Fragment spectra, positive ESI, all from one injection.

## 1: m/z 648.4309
103.039 (100, C4H7O3+), 87.045 (40, C4H7O2+), 71.086 (21, C5H11+), 89.060 (19, C4H9O2+), 85.102 (15, C6H13+), 131.071 (15, C6H11O3+), 247.206 (13, C17H27O+), 291.233 (13, C19H31O2+), 147.066 (11, C6H11O4+), 133.087 (10, C6H13O3+), 175.098 (8, C8H15O4+), 165.092 (8, C10H13O2+), 121.066 (7, C8H9O+), 59.050 (6, C3H7O+), 57.071 (5, C4H9+), 147.081 (5, C10H11O+), 135.081 (5, C9H11O+), 103.076 (5, C5H11O2+), 466.937 (4), 525.191 (4), 566.355 (4, C27H52NO11+)
Call: Likely formula C33H58O11 ([M+NH4]+, ion C33H62NO11+). Retention 5.7 min.
Possible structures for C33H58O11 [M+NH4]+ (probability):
- CCCCCCCCCc1ccc(OCCOCCOCCOCCOCCOCCOCCOCCOCC(=O)O)cc1 (in silico) (0.11)
- CCC(C)CCC(CC)c1ccc(OCCOCCOCCOCCOCCOCCOCCOCCOCC(=O)O)cc1 (0.05)
- something else (0.84)

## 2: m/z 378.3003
107.050 (100, C7H7O+), 168.102 (63, C9H14NO2+), 133.065 (22, C9H9O+), 378.301 (14, C23H40NO3+ (precursor)), 360.289 (10, C23H38NO2+), 66.966 (5), 109.101 (5, C8H13+), 109.944 (5)
Call: Ion formula C23H40NO3+; adduct and structure open. Retention 5.5 min.

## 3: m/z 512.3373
494.327 (100, C31H44NO4+), 341.284 (61, C24H37O+), 323.274 (56, C24H35+), 135.117 (35, C10H15+), 177.128 (25, C12H17O+), 95.086 (25, C7H11+), 236.092 (24, C12H14NO4+), 154.050 (22, C7H8NO3+), 121.102 (22, C9H13+), 81.071 (22, C6H9+), 149.132 (21, C11H17+), 163.148 (21, C12H19+), 107.086 (18, C8H11+), 136.039 (17, C7H6NO2+), 109.102 (17, C8H13+), 159.117 (13, C12H15+), 133.101 (13, C10H13+), 218.081 (13, C12H12NO3+), 147.117 (12, C11H15+), 161.133 (11, C12H17+), 177.164 (11, C13H21+), 187.148 (11, C14H19+), 512.338 (11, C31H46NO5+ (precursor)), 189.164 (10, C14H21+), 213.163 (10, C16H21+), 191.143 (10, C13H19O+), 93.070 (9, C7H9+), 250.107 (9, C13H16NO4+)
Call: Ion formula C31H46NO5+; adduct and structure open. Retention 5.8 min.

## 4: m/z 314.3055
104.107 (100, C5H14NO+), 90.092 (22, C4H12NO+), 314.306 (21, C19H40NO2+ (precursor)), 86.097 (18, C5H12N+), 69.071 (11, C5H9+), 72.081 (6, C4H10N+), 57.071 (4, C4H9+)
Call: Likely formula C19H39NO2 ([M+H]+, ion C19H40NO2+). Retention 6.0 min.
Possible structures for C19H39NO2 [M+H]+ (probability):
- N-[(2R)-1-hydroxy-3-methylbutan-2-yl]tetradecanamide, CCCCCCCCCCCCCC(=O)NC(CO)C(C)C (0.16)
- something else (0.84)

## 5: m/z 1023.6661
494.327 (100, C31H44NO4+), 512.337 (40, C31H46NO5+), 341.284 (32, C24H37O+), 323.273 (28, C24H35+), 135.117 (13, C10H15+), 149.133 (10, C11H17+), 236.092 (10, C12H14NO4+), 154.050 (9, C7H8NO3+), 177.127 (9, C12H17O+), 121.101 (7, C9H13+), 163.149 (6, C12H19+), 136.039 (6, C7H6NO2+), 161.133 (6, C12H17+), 81.071 (6, C6H9+), 109.102 (5, C8H13+), 95.086 (5, C7H11+), 107.086 (5, C8H11+), 189.164 (5, C14H21+), 187.148 (4, C14H19+), 213.164 (4, C16H21+), 159.117 (4, C12H15+)
Call: Ion formula C62H91N2O10+; adduct and structure open. Retention 5.7 min.

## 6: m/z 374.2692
374.269 (100, C23H36NO3+ (precursor)), 123.044 (95, C7H7O2+), 301.180 (22, C19H25O3+), 163.076 (19, C10H11O2+), 149.060 (17, C9H9O2+), 107.050 (10, C7H7O+), 81.071 (10, C6H9+), 81.034 (8, C5H5O+), 126.023 (8), 57.071 (7, C4H9+), 95.086 (7, C7H11+), 211.187 (6), 335.703 (6), 74.097 (6, C4H12N+), 100.992 (5), 75.089 (5), 59.051 (4)
Call: Ion formula C23H36NO3+; adduct and structure open. Class: Phenols. Retention 5.3 min.

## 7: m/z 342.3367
104.107 (100, C5H14NO+), 342.337 (19, C21H44NO2+ (precursor)), 86.097 (16, C5H12N+), 69.071 (13, C5H9+)
Call: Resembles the [M+H]+ spectrum of Palmitoylethanolamide (CCCCCCCCCCCCCCCC(=O)NCCO, m/z 300.2897); the precursor differs by +C3H6. (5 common, 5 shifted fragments) So [M+H]+ of C21H43NO2. Probably C3H6 more (longer chain); the site is not known. The formula is firmer than the structure. Retention 6.5 min.

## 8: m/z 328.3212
104.107 (100, C5H14NO+), 328.321 (18, C20H42NO2+ (precursor)), 86.097 (15, C5H12N+), 69.071 (12, C5H9+)
Call: Likely formula C20H41NO2 ([M+H]+, ion C20H42NO2+). Retention 6.3 min.

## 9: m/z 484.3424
110.060 (100, C6H8NO+), 448.321 (95, C30H42NO2+), 339.268 (85, C24H35O+), 321.258 (39, C24H33+), 192.102 (27, C11H14NO2+), 107.086 (23, C8H11+), 215.180 (20, C16H23+), 229.158 (19, C16H21O+), 147.117 (15, C11H15+), 149.133 (15, C11H17+), 159.117 (14, C12H15+), 119.086 (13, C9H11+), 135.117 (12, C10H15+), 81.070 (12, C6H9+), 225.164 (11, C17H21+), 133.101 (11, C10H13+), 175.149 (11, C13H19+), 105.070 (11, C8H9+), 95.086 (10, C7H11+), 201.164 (10, C15H21+), 161.132 (10, C12H17+), 466.332 (9, C30H44NO3+), 213.165 (9, C16H21+), 109.101 (9, C8H13+), 295.241 (8), 416.762 (8), 121.101 (7, C9H13+), 177.128 (7, C12H17O+)
Call: Level 3: related to the [M+H]+ ion of Phe-HDCA, CC(CCC(=O)NC(Cc1ccccc1)C(=O)O)C1CCC2C3CC(O)C4CC(O)CCC4(C)C3CCC12C, with -C3H4O (-56.0262 Da). 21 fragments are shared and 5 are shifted. Formula C30H45NO4, [M+H]+. The link is tentative. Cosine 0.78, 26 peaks. Retention 5.4 min.

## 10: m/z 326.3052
90.092 (100, C4H12NO+), 261.895 (51), 72.081 (39, C4H10N+), 233.899 (31), 98.094 (16)
Call: Ion formula C20H40NO2+; adduct and structure open. Retention 6.0 min.
Possible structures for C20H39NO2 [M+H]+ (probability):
- N-(4-hydroxybutyl)hexadec-9-enamide, CCCCCCC=CCCCCCCCC(=O)NCCCCO (0.10)
- 2-(dimethylamino)ethyl (E)-hexadec-9-enoate, CCCCCCC=CCCCCCCCC(=O)OCCN(C)C (0.04)
- something else (0.86)

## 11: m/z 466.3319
448.321 (100, C30H42NO2+), 110.060 (80, C6H8NO+), 339.269 (79, C24H35O+), 321.257 (41, C24H33+), 192.102 (26, C11H14NO2+), 211.149 (20, C16H19+), 159.117 (19, C12H15+), 95.086 (16), 215.179 (16, C16H23+), 161.133 (16, C12H17+), 229.159 (15, C16H21O+), 149.133 (15, C11H17+), 109.102 (15, C8H13+), 448.075 (14), 175.148 (13, C13H19+), 107.086 (13, C8H11+), 133.101 (13, C10H13+), 213.164 (12, C16H21+), 121.101 (12, C9H13+), 227.181 (12, C17H23+), 225.164 (12, C17H21+), 147.117 (11, C11H15+), 105.071 (11), 243.174 (11, C17H23O+), 81.070 (11, C6H9+), 173.133 (11, C13H17+), 317.245 (10), 177.127 (9, C12H17O+)
Call: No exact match. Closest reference: Phe-DCA, CC(CCC(=O)NC(Cc1ccccc1)C(=O)O)C1CCC2C3CCC4CC(O)CCC4(C)C3CC(O)C12C ([M+H-H2O]+ 522.3578), shifted by -56.0262 (-C3H4O). (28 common, 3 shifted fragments) That gives C30H44NO3+. The link is tentative. Retention 5.4 min.

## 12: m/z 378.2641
378.264 (100, C22H36NO4+ (precursor)), 136.039 (71, C7H6NO2+), 360.253 (17, C22H34NO3+), 154.050 (11, C7H8NO3+), 57.071 (7, C4H9+), 95.086 (7, C7H11+), 71.086 (7, C5H11+), 108.045 (6, C6H6NO+), 83.086 (5, C6H11+), 85.102 (4, C6H13+), 81.070 (4, C6H9+), 110.060 (4, C6H8NO+), 109.101 (4, C8H13+), 225.221 (3, C15H29O+), 164.035 (3, C8H6NO3+)
Call: Ion formula C22H36NO4+; adduct and structure open. Retention 6.4 min.

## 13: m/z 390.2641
390.264 (100, C23H36NO4+ (precursor)), 136.039 (94, C7H6NO2+), 154.050 (42, C7H8NO3+), 83.086 (33, C6H11+), 69.071 (31, C5H9+), 97.102 (24, C7H13+), 152.035 (23, C7H6NO3+), 57.071 (20, C4H9+), 81.070 (20, C6H9+), 95.086 (20, C7H11+), 55.055 (16, C4H7+), 372.256 (15), 109.102 (13, C8H13+), 219.211 (13, C16H27+), 264.122 (12), 236.092 (11, C12H14NO4+), 180.030 (11, C8H6NO4+), 121.102 (10, C9H13+), 107.086 (10, C8H11+), 71.086 (9, C5H11+), 250.108 (9, C13H16NO4+), 135.117 (9, C10H15+), 93.070 (9, C7H9+), 232.098 (9, C13H14NO3+), 67.055 (9, C5H7+), 237.222 (9, C16H29O+), 108.045 (8, C6H6NO+), 123.117 (7, C9H15+)
Call: Likely formula C23H35NO4 ([M+H]+, ion C23H36NO4+). Retention 5.3 min.

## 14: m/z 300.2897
90.092 (100, C4H12NO+), 72.081 (24, C4H10N+), 300.290 (11, C18H38NO2+ (precursor)), 55.055 (4, C4H7+)
Call: Likely formula C18H37NO2 ([M+H]+, ion C18H38NO2+). Retention 5.8 min.

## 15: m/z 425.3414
165.091 (100, C10H13O2+), 95.086 (28, C7H11+), 81.070 (19, C6H9+), 425.342 (18, C29H45O2+ (precursor)), 69.071 (17, C5H9+), 109.102 (16, C8H13+), 123.117 (8, C9H15+), 205.122 (7, C13H17O2+), 67.055 (7, C5H7+), 163.112 (6, C11H15O+), 107.086 (6, C8H11+), 97.102 (6, C7H13+), 83.086 (6, C6H11+), 231.140 (5), 203.145 (5), 217.001 (5), 72.024 (4)
Call: Ion formula C29H45O2+; adduct and structure open. Class: Prenol lipids. Retention 5.4 min.

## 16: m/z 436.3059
418.295 (100, C25H40NO4+), 136.040 (38, C7H6NO2+), 154.050 (28, C7H8NO3+), 69.071 (18, C5H9+), 95.086 (11, C7H11+), 97.102 (11, C7H13+), 336.184 (9), 83.086 (9, C6H11+), 57.071 (8, C4H9+), 85.102 (8, C6H13+), 81.071 (7, C6H9+), 250.108 (7, C13H16NO4+), 152.034 (7, C7H6NO3+), 111.117 (6, C8H15+), 232.097 (6, C13H14NO3+), 400.286 (6, C25H38NO3+), 320.185 (5, C18H26NO4+), 71.086 (5, C5H11+), 236.091 (5), 265.252 (5), 109.102 (5, C8H13+), 180.027 (5), 110.061 (4, C6H8NO+)
Call: Likely formula C25H41NO5 ([M+H]+, ion C25H42NO5+). Retention 5.8 min.
Possible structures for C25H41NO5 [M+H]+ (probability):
- CCCCCCC(O)CCCCCCCCCCC(=O)Nc1ccc(O)c(C(=O)O)c1 (in silico) (0.07)
- CCCCCCCCCCCCC(O)CCCCC(=O)Nc1ccc(O)c(C(=O)O)c1 (in silico) (0.03)
- something else (0.90)

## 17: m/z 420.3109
420.311 (100, C25H42NO4+ (precursor)), 136.040 (66, C7H6NO2+), 57.071 (11, C4H9+), 108.045 (10, C6H6NO+), 402.301 (9, C25H40NO3+), 110.060 (7, C6H8NO+), 71.086 (7, C5H11+), 405.960 (6), 85.102 (6, C6H13+), 387.452 (5), 109.101 (5, C8H13+), 83.086 (5, C6H11+), 95.086 (5, C7H11+), 393.078 (5), 208.924 (4), 161.016 (4), 61.988 (4), 157.022 (4), 107.001 (4)
Call: Ion formula C25H42NO4+; adduct and structure open. Retention 7.0 min.

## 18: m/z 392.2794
392.279 (100, C23H38NO4+ (precursor)), 136.039 (71, C7H6NO2+), 57.071 (14, C4H9+), 71.086 (13, C5H11+), 108.045 (12, C6H6NO+), 154.050 (11, C7H8NO3+), 374.270 (9, C23H36NO3+), 149.024 (7, C8H5O3+), 97.102 (6, C7H13+), 109.101 (6, C8H13+), 83.086 (5, C6H11+), 95.086 (5, C7H11+), 133.164 (5), 256.042 (5), 67.055 (5, C5H7+)
Call: Ion formula C23H38NO4+; adduct and structure open. Retention 6.6 min.

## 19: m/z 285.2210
285.221 (100, C20H29O+ (precursor)), 267.211 (41, C20H27+), 227.180 (32, C17H23+), 211.148 (20, C16H19+), 95.086 (10, C7H11+), 173.133 (10, C13H17+), 159.116 (10, C12H15+), 175.149 (9, C13H19+), 135.117 (9, C10H15+), 161.133 (9, C12H17+), 145.101 (9, C11H13+), 243.174 (8, C17H23O+), 123.117 (8, C9H15+), 197.132 (7, C15H17+), 109.102 (7, C8H13+), 183.117 (7, C14H15+), 169.102 (7, C13H13+), 121.102 (7, C9H13+), 157.101 (7, C12H13+), 171.116 (7, C13H15+), 81.071 (6, C6H9+), 194.031 (6), 107.086 (6, C8H11+), 74.992 (5)
Call: Ion formula C20H29O+; adduct and structure open. Retention 5.2 min.

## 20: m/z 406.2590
136.039 (100, C7H6NO2+), 154.050 (33, C7H8NO3+), 113.096 (28, C7H13O+), 85.102 (24, C6H13+), 95.086 (17, C7H11+), 388.248 (15, C23H34NO4+), 271.227 (14, C16H31O3+), 109.102 (11, C8H13+), 57.071 (11, C4H9+), 69.071 (11, C5H9+), 123.117 (10, C9H15+), 97.102 (10, C7H13+), 81.070 (9, C6H9+), 83.086 (9, C6H11+), 107.086 (8, C8H11+), 217.196 (8, C16H25+), 406.263 (7, C23H36NO5+ (precursor)), 55.055 (7, C4H7+), 111.117 (7, C8H15+), 67.055 (6, C5H7+), 151.148 (6, C11H19+), 135.117 (5, C10H15+), 235.206 (5, C16H27O+), 66.096 (5), 94.913 (5), 119.085 (5, C9H11+), 207.261 (4), 208.246 (4)
Call: Likely formula C23H35NO5 ([M+H]+, ion C23H36NO5+). Retention 5.4 min.

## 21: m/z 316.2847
88.076 (100, C4H10NO+), 106.087 (94, C4H12NO2+), 298.275 (51, C18H36NO2+), 316.284 (17, C18H38NO3+ (precursor)), 70.066 (16, C4H8N+), 298.308 (8), 71.050 (8, C4H7O+), 76.040 (7, C2H6NO2+), 58.066 (6, C3H8N+), 71.086 (5, C5H11+), 69.071 (4, C5H9+), 81.071 (4, C6H9+), 151.950 (4)
Call: Likely formula C18H37NO3 ([M+H]+, ion C18H38NO3+). Retention 5.3 min.
Possible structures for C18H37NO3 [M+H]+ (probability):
- CCCCCCCCCCCCCC(=O)NC(CO)C(C)O (in silico) (0.19)
- something else (0.81)

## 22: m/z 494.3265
494.327 (100, C31H44NO4+ (precursor)), 323.273 (56, C24H35+), 341.284 (52, C24H37O+), 135.117 (36, C10H15+), 236.092 (27), 95.086 (26, C7H11+), 177.128 (26, C12H17O+), 81.071 (25, C6H9+), 149.133 (25, C11H17+), 109.102 (25, C8H13+), 121.101 (23, C9H13+), 154.050 (21, C7H8NO3+), 163.148 (19, C12H19+), 136.039 (18, C7H6NO2+), 107.086 (17, C8H11+), 189.164 (14, C14H21+), 147.117 (14, C11H15+), 133.102 (13, C10H13+), 218.081 (13), 159.117 (12, C12H15+), 161.133 (12, C12H17+), 93.070 (11, C7H9+), 191.143 (10, C13H19O+), 175.148 (10, C13H19+), 203.179 (10, C15H23+), 83.086 (10, C6H11+), 177.163 (10, C13H21+), 163.112 (9, C11H15O+)
Call: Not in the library, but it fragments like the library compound (CC(CCC(=O)O)C1CCC2C3CCC4CC(Nc5cc(C(=O)O)ccc5O)CCC4(C)C3CCC12C) offset by -18.0106 = -H2O. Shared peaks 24, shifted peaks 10. That gives C31H44NO4+. The scaffold is a hypothesis. Retention 5.8 min.

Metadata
Sample origin: Homo sapiens
MS platform: Q Exactive
Material: feces
Extract: methanol-water (1:1)
Clinical group: rheumatoid arthritis
Method: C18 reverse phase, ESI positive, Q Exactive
Treatment: anti-inflammatory diet
Time: visit T2
Data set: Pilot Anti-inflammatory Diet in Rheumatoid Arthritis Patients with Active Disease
Keywords: rheumatoid arthritis, diet
